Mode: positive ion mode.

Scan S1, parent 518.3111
80.050 (29, C5H6N+), 81.070 (7, C6H9+), 82.065 (16, C5H8N+), 93.070 (8, C7H9+), 95.086 (7, C7H11+), 97.065 (34, C6H9O+), 105.070 (8, C8H9+), 107.086 (10, C8H11+), 109.101 (8, C8H13+), 119.086 (9, C9H11+), 121.102 (7), 133.102 (7, C10H13+), 137.096 (7, C9H13O+), 140.070 (22, C7H10NO2+), 145.101 (8, C11H13+), 149.096 (9, C10H13O+), 159.117 (7, C12H15+), 173.096 (7, C12H13O+), 214.126 (13), 327.196 (7, C21H27O3+ (C8H17NO4 lost)), 422.271 (9), 440.280 (23, C27H38NO4+ (C2H6O3 lost)), 482.292 (7, C29H40NO5+ (2 H2O lost)), 483.224 (11), 483.282 (7), 500.301 (67, C29H42NO6+ (H2O lost)), 501.239 (10), 518.313 (100, C29H44NO7+ precursor)
ID: Composition C29H44NO7+; not identified further. Retention 9.4 min.

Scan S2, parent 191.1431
79.055 (1, C6H7+ (C7H12O lost)), 81.070 (1, C6H9+ (C7H10O lost)), 83.086 (1, C6H11+ (C7H8O lost)), 91.054 (1, C7H7+ (C6H12O lost)), 93.070 (2, C7H9+ (C6H10O lost)), 95.086 (7, C7H11+ (C6H8O lost)), 97.065 (18, C6H9O+ (C7H10 lost)), 105.070 (2, C8H9+ (C5H10O lost)), 107.049 (1, C7H7O+ (C6H12 lost)), 107.086 (6, C8H11+ (C5H8O lost)), 109.065 (1, C7H9O+ (C6H10 lost)), 109.101 (1, C8H13+ (C5H6O lost)), 119.085 (3, C9H11+ (C4H8O lost)), 121.065 (2, C8H9O+ (C5H10 lost)), 121.101 (7), 131.086 (6, C10H11+ (C3H8O lost)), 133.101 (11, C10H13+ (C3H6O lost)), 135.080 (8, C9H11O+ (C4H8 lost)), 135.117 (9, C10H15+ (C3H4O lost)), 145.101 (3, C11H13+ (C2H6O lost)), 147.117 (2, C11H15+ (C2H4O lost)), 149.096 (2, C10H13O+ (C3H6 lost)), 149.133 (2, C11H17+ (C2H2O lost)), 173.096 (2), 173.132 (6, C13H17+ (H2O lost)), 191.143 (100, C13H19O+ precursor)
ID: Ion C13H19O+, likely [M+H]+ of C13H18O; structure open. Retention 9.5 min.
Ranked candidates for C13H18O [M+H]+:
- 4a,5,6-trimethyl-3,4,5,6-tetrahydronaphthalen-2-one, CC1C=CC2=CC(=O)CCC2(C)C1C 11%
- 4a,6,6-trimethyl-4,5-dihydro-3H-naphthalen-2-one, CC1(C)C=CC2=CC(=O)CCC2(C)C1 11%
- none of these 78%

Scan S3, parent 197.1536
81.070 (6, C6H9+ (C6H12O2 lost)), 95.086 (57, C7H11+ (C5H10O2 lost)), 99.080 (12, C6H11O+ (C6H10O lost)), 123.080 (78, C8H11O+ (C4H10O lost)), 141.091 (100, C8H13O2+ (C4H8 lost)), 197.153 (17, C12H21O2+ precursor)
ID: Composition C12H21O2+; not identified further. Retention 9.5 min.

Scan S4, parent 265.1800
95.085 (5, C7H11+ (C9H14O3 lost)), 105.070 (4, C8H9+ (C8H16O3 lost)), 107.086 (5, C8H11+ (C8H14O3 lost)), 119.086 (6, C9H11+ (C7H14O3 lost)), 121.101 (4), 131.085 (5, C10H11+ (C6H14O3 lost)), 145.101 (22, C11H13+ (C5H12O3 lost)), 159.117 (22, C12H15+ (C4H10O3 lost)), 163.112 (4, C11H15O+ (C5H10O2 lost)), 191.106 (14, C12H15O2+ (C4H10O lost)), 201.164 (26, C15H21+ (CH2O2 + H2O lost)), 205.122 (10, C13H17O2+ (C3H8O lost)), 219.138 (6, C14H19O2+ (C2H6O lost)), 219.174 (7, C15H23O+ (CH2O2 lost)), 247.169 (100, C16H23O2+ (H2O lost)), 265.180 (44, C16H25O3+ precursor)
ID: Composition C16H25O3+; not identified further. Retention 9.5 min.

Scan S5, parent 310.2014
95.086 (6, C7H11+), 107.086 (5, C8H11+), 109.101 (5, C8H13+), 149.096 (6, C10H13O+ (C7H15NO3 lost)), 163.112 (4, C11H15O+ (C6H13NO3 lost)), 191.107 (13, C12H15O2+ (C5H13NO2 lost)), 195.044 (6), 225.054 (7), 247.169 (4, C16H23O2+ (CH5NO2 lost)), 265.180 (100, C16H25O3+ (CH3NO lost)), 275.164 (7, C17H23O3+ (H2O + NH3 lost)), 275.201 (8), 293.175 (9, C17H25O4+ (NH3 lost))
ID: Composition C17H28NO4+; not identified further. Retention 9.5 min.

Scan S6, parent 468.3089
81.070 (10, C6H9+), 85.065 (8, C5H9O+), 86.096 (9, C5H12N+), 93.070 (8, C7H9+), 95.049 (8, C6H7O+), 95.085 (12, C7H11+), 101.060 (9, C5H9O2+), 102.091 (11, C5H12NO+), 104.107 (10, C5H14NO+), 107.086 (10, C8H11+), 109.065 (6, C7H9O+), 109.101 (9, C8H13+), 119.085 (7, C9H11+), 121.101 (6), 122.096 (6, C8H12N+), 123.080 (6, C8H11O+), 123.117 (6, C9H15+), 125.096 (6, C8H13O+), 133.101 (9, C10H13+), 135.080 (8, C9H11O+), 159.117 (7, C12H15+), 173.132 (6, C13H17+), 184.073 (100, C5H15NO4P+), 236.149 (13), 271.228 (7, C16H31O3+ (C6H16NO4P lost)), 311.295 (32, C20H39O2+ (C2H8NO5P lost)), 328.320 (6, C20H42NO2+ (C2H5O5P lost)), 368.352 (49)
ID: [M+H]+ of LPC 14:0, C22H46NO7P (rule-based lipid annotation). Retention 9.6 min.

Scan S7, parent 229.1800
81.070 (7, C6H9+ (C7H16O3 lost)), 83.086 (7, C6H11+ (C7H14O3 lost)), 95.086 (27, C7H11+ (C6H14O3 lost)), 99.080 (4, C6H11O+ (C7H14O2 lost)), 123.080 (32, C8H11O+ (C5H14O2 lost)), 127.112 (4, C8H15O+ (C5H10O2 lost)), 137.132 (36, C10H17+ (C3H8O3 lost)), 141.091 (76, C8H13O2+ (C5H12O lost)), 151.148 (6, C11H19+ (C2H6O3 lost)), 155.143 (95, C10H19O+ (C3H6O2 lost)), 169.159 (20, C11H21O+ (C2H4O2 lost)), 197.154 (100, C12H21O2+ (CH4O lost))
ID: Ion C13H25O3+, likely [M+H]+ of C13H24O3; structure open. Retention 9.6 min.

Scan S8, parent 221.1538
85.028 (2, C4H5O2+ (C10H16 lost)), 95.086 (2, C7H11+ (C7H10O2 lost)), 105.070 (2, C8H9+ (C6H12O2 lost)), 107.086 (2, C8H11+ (C6H10O2 lost)), 109.065 (1, C7H9O+ (C7H12O lost)), 119.085 (5, C9H11+ (C5H10O2 lost)), 121.101 (2), 123.080 (2, C8H11O+ (C6H10O lost)), 133.101 (10, C10H13+ (C4H8O2 lost)), 135.117 (2, C10H15+ (C4H6O2 lost)), 145.101 (2, C11H13+ (C3H8O2 lost)), 151.075 (7, C9H11O2+ (C5H10 lost)), 161.132 (35, C12H17+ (C2H4O2 lost)), 163.112 (2, C11H15O+ (C3H6O lost)), 165.091 (2, C10H13O2+ (C4H8 lost)), 175.148 (2, C13H19+ (CH2O2 lost)), 179.143 (4, C12H19O+ (C2H2O lost)), 185.132 (2, C14H17+ (2 H2O lost)), 203.143 (3, C14H19O+ (H2O lost)), 221.154 (100, C14H21O2+ precursor)
ID: Composition C14H21O2+; not identified further. Retention 9.6 min.

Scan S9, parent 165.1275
79.054 (3, C6H7+ (C5H10O lost)), 81.070 (6, C6H9+ (C5H8O lost)), 83.060 (4), 85.065 (5, C5H9O+ (C6H8 lost)), 91.054 (3, C7H7+ (C4H10O lost)), 93.070 (5, C7H9+ (C4H8O lost)), 95.049 (30, C6H7O+ (C5H10 lost)), 95.085 (24, C7H11+ (C4H6O lost)), 105.070 (14, C8H9+ (C3H8O lost)), 107.085 (59, C8H11+ (C3H6O lost)), 109.065 (11, C7H9O+ (C4H8 lost)), 119.085 (8, C9H11+ (C2H6O lost)), 121.101 (10), 123.080 (5, C8H11O+ (C3H6 lost)), 123.117 (9, C9H15+ (C2H2O lost)), 147.117 (29, C11H15+ (H2O lost)), 148.087 (5), 165.127 (100, C11H17O+ precursor)
ID: Composition C11H17O+; not identified further. Retention 9.7 min.

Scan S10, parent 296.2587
79.054 (18, C6H7+), 81.070 (49, C6H9+), 93.070 (33, C7H9+), 95.086 (61, C7H11+), 107.086 (38, C8H11+ (C10H23NO2 lost)), 109.101 (39, C8H13+ (C10H21NO2 lost)), 111.080 (26, C7H11O+ (C11H23NO lost)), 119.085 (34, C9H11+ (C9H23NO2 lost)), 121.101 (54), 123.117 (23, C9H15+ (C9H19NO2 lost)), 131.085 (20, C10H11+ (C8H23NO2 lost)), 133.101 (28, C10H13+ (C8H21NO2 lost)), 135.081 (20, C9H11O+ (C9H23NO lost)), 135.117 (33, C10H15+ (C8H19NO2 lost)), 137.096 (19, C9H13O+ (C9H21NO lost)), 145.101 (34, C11H13+ (C7H21NO2 lost)), 147.117 (19, C11H15+ (C7H19NO2 lost)), 149.132 (18, C11H17+ (C7H17NO2 lost)), 173.132 (20), 237.221 (19, C16H29O+ (C2H5NO lost)), 243.174 (21), 260.238 (19, C18H30N+ (2 H2O lost)), 261.149 (21), 261.185 (57), 278.217 (21), 278.248 (33, C18H32NO+ (H2O lost)), 279.195 (36), 296.259 (100, C18H34NO2+ precursor)
ID: Composition C18H34NO2+; not identified further. Retention 9.7 min.

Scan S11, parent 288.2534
81.070 (6, C6H9+), 88.076 (53, C4H10NO+), 95.085 (10, C7H11+ (C9H23NO3 lost)), 106.086 (100, C4H12NO2+ (C12H22O lost)), 109.101 (7, C8H13+ (C8H21NO3 lost)), 148.112 (9), 216.138 (6), 227.201 (25, C14H27O2+ (C2H7NO lost)), 270.187 (5), 270.280 (14)
ID: [M+H]+ of C16H33NO3. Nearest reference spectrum Lauryl diethanolamide, CCCCCCCCCCCC(=O)N(CCO)CCO; the fit is partial, so an isomer is as likely. Chain isomers are possible. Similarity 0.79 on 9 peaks. Retention 9.7 min.

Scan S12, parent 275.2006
81.070 (21, C6H9+ (C12H18O2 lost)), 85.065 (18, C5H9O+ (C13H18O lost)), 93.070 (27, C7H9+ (C11H18O2 lost)), 95.086 (39, C7H11+ (C11H16O2 lost)), 105.070 (24, C8H9+ (C10H18O2 lost)), 107.086 (23, C8H11+ (C10H16O2 lost)), 109.101 (30, C8H13+ (C10H14O2 lost)), 119.086 (37, C9H11+ (C9H16O2 lost)), 121.065 (21, C8H9O+ (C10H18O lost)), 121.101 (47), 133.101 (44, C10H13+ (C8H14O2 lost)), 135.080 (18, C9H11O+ (C9H16O lost)), 137.096 (64, C9H13O+ (C9H14O lost)), 145.101 (20, C11H13+ (C7H14O2 lost)), 147.117 (22, C11H15+ (C7H12O2 lost)), 149.096 (26, C10H13O+ (C8H14O lost)), 159.117 (22, C12H15+ (C6H12O2 lost)), 161.096 (26, C11H13O+ (C7H14O lost)), 163.112 (21, C11H15O+ (C7H12O lost)), 173.133 (27, C13H17+ (C5H10O2 lost)), 188.143 (18), 191.143 (24, C13H19O+ (C5H8O lost)), 199.148 (24, C15H19+ (C3H8O2 lost)), 201.127 (25, C14H17O+ (C4H10O lost)), 217.159 (20, C15H21O+ (C3H6O lost)), 247.181 (23), 257.190 (50, C18H25O+ (H2O lost)), 275.201 (100, C18H27O2+ precursor)
ID: Composition C18H27O2+; not identified further. Retention 9.7 min.
Ranked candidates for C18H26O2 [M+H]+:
- CC(=O)CCC=C(C)C=CC1C(C)=CC(=O)CC1(C)C 6%
- CC(=O)C=CC=C(C)C=CC1=C(C)C(O)CCC1(C)C 4%
- CC(=O)C=CC=C(C)C=CC12OC1(C)CCCC2(C)C 4%
- none of these 86%

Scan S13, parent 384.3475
81.070 (6, C6H9+), 85.065 (8, C5H9O+), 93.070 (3, C7H9+), 95.049 (3, C6H7O+), 95.085 (6, C7H11+), 99.044 (3, C5H7O2+), 102.091 (11, C5H12NO+), 107.085 (5, C8H11+), 109.065 (3, C7H9O+), 109.101 (4, C8H13+), 119.085 (4, C9H11+), 121.101 (4), 123.117 (6, C9H15+), 133.101 (4, C10H13+), 145.101 (3, C11H13+), 227.200 (42, C14H27O2+ (C9H19NO lost)), 244.227 (14, C14H30NO2+ (C9H16O lost)), 284.258 (71, C17H34NO2+ (C6H12O lost)), 317.211 (3), 343.226 (3), 384.347 (100, C23H46NO3+ precursor)
ID: Ion C23H46NO3+, likely [M+H]+ of C23H45NO3; structure open. Likely class: Fatty Acyls. Retention 9.8 min.
Ranked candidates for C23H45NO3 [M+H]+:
- CCCCCCCCCCCC(=O)OCCN1C(C)(C)CC(O)CC1(C)C (in silico) 20%
- none of these 80%

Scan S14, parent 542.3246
86.096 (20, C5H12N+), 104.107 (79, C5H14NO+), 125.000 (8, C2H6O4P+), 184.073 (100, C5H15NO4P+), 524.314 (7, C28H47NO6P+ (H2O lost)), 542.325 (16, C28H49NO7P+ precursor)
ID: [M+H]+ of LPC 20:5, C28H48NO7P (rule-based lipid annotation). Retention 9.8 min.

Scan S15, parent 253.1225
105.033 (6, C7H5O+ (C10H12O lost)), 175.075 (86, C11H11O2+ (C6H6 lost)), 207.080 (10, C15H11O+ (C2H6O lost)), 235.112 (100, C17H15O+ (H2O lost)), 253.122 (75, C17H17O2+ precursor)
ID: Ion C17H17O2+, likely [M+H]+ of C17H16O2; structure open. Retention 9.8 min.

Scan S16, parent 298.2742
81.070 (38, C6H9+), 83.086 (32, C6H11+), 85.101 (15, C6H13+), 87.044 (13, C4H7O2+), 93.070 (14, C7H9+), 95.086 (50, C7H11+), 97.101 (37, C7H13+), 107.086 (15, C8H11+ (C10H25NO2 lost)), 109.101 (31, C8H13+ (C10H23NO2 lost)), 111.081 (14, C7H11O+ (C11H25NO lost)), 119.086 (18, C9H11+ (C9H25NO2 lost)), 121.101 (16), 125.096 (32, C8H13O+ (C10H23NO lost)), 133.101 (17, C10H13+ (C8H23NO2 lost)), 135.116 (12, C10H15+ (C8H21NO2 lost)), 139.075 (15, C8H11O2+ (C10H25N lost)), 165.091 (18), 179.107 (15), 207.102 (21), 225.112 (16), 242.248 (100, C15H32NO+ (C3H4O lost)), 252.268 (20, C17H34N+ (CH2O2 lost)), 263.164 (29), 263.200 (26), 263.236 (29, C18H31O+ (H2O + NH3 lost)), 280.263 (81, C18H34NO+ (H2O lost)), 281.174 (49), 298.277 (18, C18H36NO2+ precursor)
ID: Composition C18H36NO2+; not identified further. Retention 9.9 min.

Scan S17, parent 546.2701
159.117 (12, C12H15+), 187.112 (27, C13H15O+), 231.102 (45, C14H15O3+), 437.232 (6, C27H33O5+ (C2H7NO4 lost)), 465.227 (30, C28H33O6+ (CH7NO3 lost)), 483.237 (9, C28H35O7+ (CH5NO2 lost)), 511.231 (15), 529.243 (100, C29H37O9+ (NH3 lost)), 546.270 (34, C29H40NO9+ precursor)
ID: Ion C29H40NO9+, likely [M+NH4]+ of C29H36O9; structure open. Retention 9.9 min.

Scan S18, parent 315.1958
81.070 (18, C6H9+), 93.070 (19, C7H9+), 95.086 (19, C7H11+), 105.033 (17, C7H5O+), 105.070 (15, C8H9+), 107.086 (19, C8H11+), 109.065 (18, C7H9O+), 109.101 (17, C8H13+), 119.086 (17, C9H11+ (C11H16O3 lost)), 121.101 (24), 131.086 (16, C10H11+ (C10H16O3 lost)), 133.101 (13, C10H13+ (C10H14O3 lost)), 135.080 (11, C9H11O+ (C11H16O2 lost)), 145.101 (16, C11H13+ (C9H14O3 lost)), 149.060 (61, C9H9O2+ (C11H18O lost)), 149.096 (16, C10H13O+ (C10H14O2 lost)), 157.101 (13, C12H13+ (C8H14O3 lost)), 159.080 (15, C11H11O+ (C9H16O2 lost)), 159.117 (16, C12H15+ (C8H12O3 lost)), 160.084 (14), 167.107 (17, C10H15O2+ (C10H12O lost)), 223.063 (12), 225.043 (20), 233.154 (22, C15H21O2+ (C5H6O lost)), 255.174 (12, C18H23O+ (C2H4O2 lost)), 269.190 (20, C19H25O+ (CH2O2 lost)), 297.185 (47, C20H25O2+ (H2O lost)), 315.195 (100, C20H27O3+ precursor)
ID: Composition C20H27O3+; not identified further. Retention 9.9 min.

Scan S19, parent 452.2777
81.070 (41, C6H9+), 93.070 (40, C7H9+), 95.085 (53, C7H11+), 97.065 (19, C6H9O+), 105.070 (16, C8H9+), 107.086 (37, C8H11+), 109.065 (22, C7H9O+), 109.101 (35, C8H13+), 111.080 (17, C7H11O+), 119.086 (26, C9H11+), 121.101 (40), 123.080 (18, C8H11O+), 123.117 (24, C9H15+), 125.096 (21, C8H13O+), 133.101 (28, C10H13+), 135.080 (19, C9H11O+), 135.117 (19, C10H15+), 137.096 (16, C9H13O+), 145.101 (24, C11H13+), 147.117 (25, C11H15+), 149.096 (22, C10H13O+), 159.117 (25, C12H15+), 175.112 (16, C12H15O+), 311.258 (100, C19H35O3+ (C2H8NO4P lost)), 399.253 (17, C21H38NO4P+•), 417.217 (18), 417.264 (17), 434.258 (16)
ID: [M+H]+ of LPE 16:1, C21H42NO7P (rule-based lipid annotation). Retention 9.9 min.

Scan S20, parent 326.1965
81.070 (6, C6H9+), 93.070 (4, C7H9+), 95.086 (8, C7H11+), 99.044 (10, C5H7O2+), 105.070 (6, C8H9+), 107.086 (4, C8H11+), 109.101 (4, C8H13+), 119.085 (5, C9H11+), 133.101 (4, C10H13+ (C7H15NO5 lost)), 179.107 (6, C11H15O2+ (C6H13NO3 lost)), 183.102 (58, C10H15O3+ (C7H13NO2 lost)), 207.102 (32, C12H15O3+ (C5H13NO2 lost)), 225.112 (100, C12H17O4+ (C5H11NO lost)), 291.195 (4), 308.295 (7), 309.170 (65, C17H25O5+ (NH3 lost))
ID: Ion C17H28NO5+, likely [M+NH4]+ of C17H24O5; structure open. Retention 10.0 min.

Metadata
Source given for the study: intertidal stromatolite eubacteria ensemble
Acquired on: Q Exactive
Site: S4
Method: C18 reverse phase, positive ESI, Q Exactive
Setting: stromatolite barrage pool
Extract: methanol (100%)
Material: pool water (dissolved organic matter)
Project: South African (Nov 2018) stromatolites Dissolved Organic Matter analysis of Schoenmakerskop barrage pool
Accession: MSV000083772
